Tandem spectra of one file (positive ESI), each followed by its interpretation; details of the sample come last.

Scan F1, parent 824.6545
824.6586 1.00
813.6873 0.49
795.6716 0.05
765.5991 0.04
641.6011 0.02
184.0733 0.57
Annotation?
ether phosphatidylcholine; PC O-40:4; C48H90NO7P; [M+H]+. Eluted at 465 s.
Annotated peaks: 184.0733 C5H15NO4P+ | 824.6586 C48H91NO7P+ (precursor)

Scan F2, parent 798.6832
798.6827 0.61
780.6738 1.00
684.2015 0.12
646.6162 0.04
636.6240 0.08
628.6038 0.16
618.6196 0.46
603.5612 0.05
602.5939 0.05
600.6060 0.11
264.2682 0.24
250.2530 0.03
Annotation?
Ion formula C47H92NO8+; adduct and structure open. Likely class: Sphingolipids. (p = 1.00). Eluted at 486 s.
Annotated peaks: 264.2682 C18H34N+ | 600.6060 C41H78NO+ | 618.6196 C41H80NO2+ | 780.6738 C47H90NO7+ | 798.6827 C47H92NO8+ (precursor)

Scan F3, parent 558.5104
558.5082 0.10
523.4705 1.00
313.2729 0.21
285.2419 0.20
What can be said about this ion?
Head-group and chain ions give diacylglycerol: DG 14:0_16:0, C33H64O5, [M+NH4]+. Eluted at 440 s.
Annotated peaks: 285.2419 C17H33O3+ | 313.2729 C19H37O3+ | 523.4705 C33H63O4+ | 558.5082 C33H68NO5+ (precursor)

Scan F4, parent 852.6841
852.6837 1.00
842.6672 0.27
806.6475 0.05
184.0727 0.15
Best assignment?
ether phosphatidylcholine; PC O-42:4; C50H94NO7P; [M+H]+. Eluted at 473 s.
Annotated peaks: 184.0727 C5H15NO4P+ | 852.6837 C50H95NO7P+ (precursor)

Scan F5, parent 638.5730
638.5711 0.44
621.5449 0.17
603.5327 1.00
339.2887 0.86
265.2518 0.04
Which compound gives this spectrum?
Fragments are those of a diacylglycerol. Mass fits DG 18:1_18:1, C39H72O5, as [M+NH4]+. Eluted at 479 s.
Annotated peaks: 265.2518 C18H33O+ | 339.2887 C21H39O3+ | 603.5327 C39H71O4+ | 621.5449 C39H73O5+ | 638.5711 C39H76NO5+ (precursor)

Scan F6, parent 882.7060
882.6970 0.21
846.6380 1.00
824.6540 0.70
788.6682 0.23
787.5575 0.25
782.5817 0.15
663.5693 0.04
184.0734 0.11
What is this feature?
Not annotated. Eluted at 463 s.

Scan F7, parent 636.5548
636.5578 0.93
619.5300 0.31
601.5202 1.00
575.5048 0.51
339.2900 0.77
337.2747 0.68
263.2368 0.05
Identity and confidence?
DG 18:1_18:2, C39H70O5, [M+NH4]+; diacylglycerol by its class-specific fragments. Eluted at 456 s.
Annotated peaks: 263.2368 C18H31O+ | 337.2747 C21H37O3+ | 339.2900 C21H39O3+ | 575.5048 C37H67O4+ | 601.5202 C39H69O4+ | 619.5300 C39H71O5+ | 636.5578 C39H74NO5+ (precursor)

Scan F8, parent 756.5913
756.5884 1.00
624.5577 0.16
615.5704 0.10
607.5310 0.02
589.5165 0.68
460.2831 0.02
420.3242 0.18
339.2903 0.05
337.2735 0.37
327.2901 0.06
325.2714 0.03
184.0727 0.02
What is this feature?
Lipid PE O-38:3 (C43H82NO7P, [M+H]+); chains and positions are not fixed. (p = 0.94). Eluted at 470 s.
Annotated peaks: 327.2901 C20H39O3+ | 337.2735 C21H37O3+ | 339.2903 C21H39O3+ | 420.3242 C22H47NO4P+ | 589.5165 C38H69O4+ | 615.5704 C41H75O3+ | 756.5884 C43H83NO7P+ (precursor)

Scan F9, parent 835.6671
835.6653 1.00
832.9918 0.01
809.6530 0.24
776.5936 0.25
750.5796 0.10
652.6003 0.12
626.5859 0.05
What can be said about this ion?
Ion C47H93N2NaO6P+, likely [M+Na]+ of C47H93N2O6P; structure open. Likely class: Sphingolipids. (p = 0.96). Eluted at 456 s.
Annotated peaks: 776.5936 C44H84NNaO6P+ | 835.6653 C47H93N2NaO6P+ (precursor)

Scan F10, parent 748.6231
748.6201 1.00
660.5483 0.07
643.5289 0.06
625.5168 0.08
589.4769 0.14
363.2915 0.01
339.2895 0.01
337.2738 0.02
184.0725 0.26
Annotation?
Level 3: PC O-34:0 | C42H86NO7P | [M+H]+. Eluted at 449 s.
Annotated peaks: 184.0725 C5H15NO4P+ | 337.2738 C21H37O3+ | 625.5168 C34H74O7P+ | 660.5483 C41H75NO3P+ | 748.6201 C42H87NO7P+ (precursor)

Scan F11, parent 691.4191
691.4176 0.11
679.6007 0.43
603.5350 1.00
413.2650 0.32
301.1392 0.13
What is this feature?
No confident match or formula. Eluted at 483 s.

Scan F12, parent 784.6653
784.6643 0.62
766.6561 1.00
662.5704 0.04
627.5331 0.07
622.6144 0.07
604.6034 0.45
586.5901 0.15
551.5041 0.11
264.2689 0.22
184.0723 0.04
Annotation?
Ion formula C46H90NO8+; adduct and structure open. Likely class: Sphingolipids. (p = 1.00). Eluted at 472 s.
Annotated peaks: 264.2689 C18H34N+ | 551.5041 C35H67O4+ | 586.5901 C40H76NO+ | 604.6034 C40H78NO2+ | 622.6144 C40H80NO3+ | 766.6561 C46H88NO7+ | 784.6643 C46H90NO8+ (precursor)

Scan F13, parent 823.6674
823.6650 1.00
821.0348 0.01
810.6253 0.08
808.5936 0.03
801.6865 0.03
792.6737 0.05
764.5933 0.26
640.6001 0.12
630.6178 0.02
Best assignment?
Lipid SM 41:1;O2 (C46H93N2O6P, [M+Na]+); chains and positions are not fixed. (p = 0.91). Eluted at 475 s.
Annotated peaks: 764.5933 C43H84NNaO6P+ | 823.6650 C46H93N2NaO6P+ (precursor)

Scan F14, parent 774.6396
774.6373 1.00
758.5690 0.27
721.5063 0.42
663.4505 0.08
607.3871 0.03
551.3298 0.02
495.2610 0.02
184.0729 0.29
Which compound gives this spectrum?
Lipid: PC O-36:1 (C44H88NO7P, [M+H]+). Eluted at 454 s.
Annotated peaks: 184.0729 C5H15NO4P+ | 774.6373 C44H89NO7P+ (precursor)

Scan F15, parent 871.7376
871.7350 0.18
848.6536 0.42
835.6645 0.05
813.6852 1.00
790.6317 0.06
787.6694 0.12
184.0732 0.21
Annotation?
Not annotated. Eluted at 457 s.

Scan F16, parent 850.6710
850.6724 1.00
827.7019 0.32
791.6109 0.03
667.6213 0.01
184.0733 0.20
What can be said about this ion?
Level 3: PC O-42:5 | C50H92NO7P | [M+H]+. Eluted at 465 s.
Annotated peaks: 184.0733 C5H15NO4P+ | 850.6724 C50H93NO7P+ (precursor)

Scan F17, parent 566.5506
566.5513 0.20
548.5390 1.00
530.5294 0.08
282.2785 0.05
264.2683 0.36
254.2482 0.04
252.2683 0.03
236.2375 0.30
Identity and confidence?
ceramide; Cer 36:1;O2; C36H71NO3; [M+H]+. Only the total of carbons and double bonds is known. Eluted at 445 s.
Annotated peaks: 236.2375 C16H30N+ | 264.2683 C18H34N+ | 282.2785 C18H36NO+ | 530.5294 C36H68NO+ | 548.5390 C36H70NO2+ | 566.5513 C36H72NO3+ (precursor)

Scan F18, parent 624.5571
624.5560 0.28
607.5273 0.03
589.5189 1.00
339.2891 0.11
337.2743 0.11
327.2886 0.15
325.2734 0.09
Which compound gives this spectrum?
Ion formula C38H74NO5+; adduct and structure open. Likely class: Glycerolipids. (p = 1.00). Eluted at 469 s.
Annotated peaks: 325.2734 C20H37O3+ | 327.2886 C20H39O3+ | 337.2743 C21H37O3+ | 339.2891 C21H39O3+ | 589.5189 C38H69O4+ | 624.5560 C38H74NO5+ (precursor)

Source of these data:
Run type: pooled QC
Method: QTOF positive mode
Project: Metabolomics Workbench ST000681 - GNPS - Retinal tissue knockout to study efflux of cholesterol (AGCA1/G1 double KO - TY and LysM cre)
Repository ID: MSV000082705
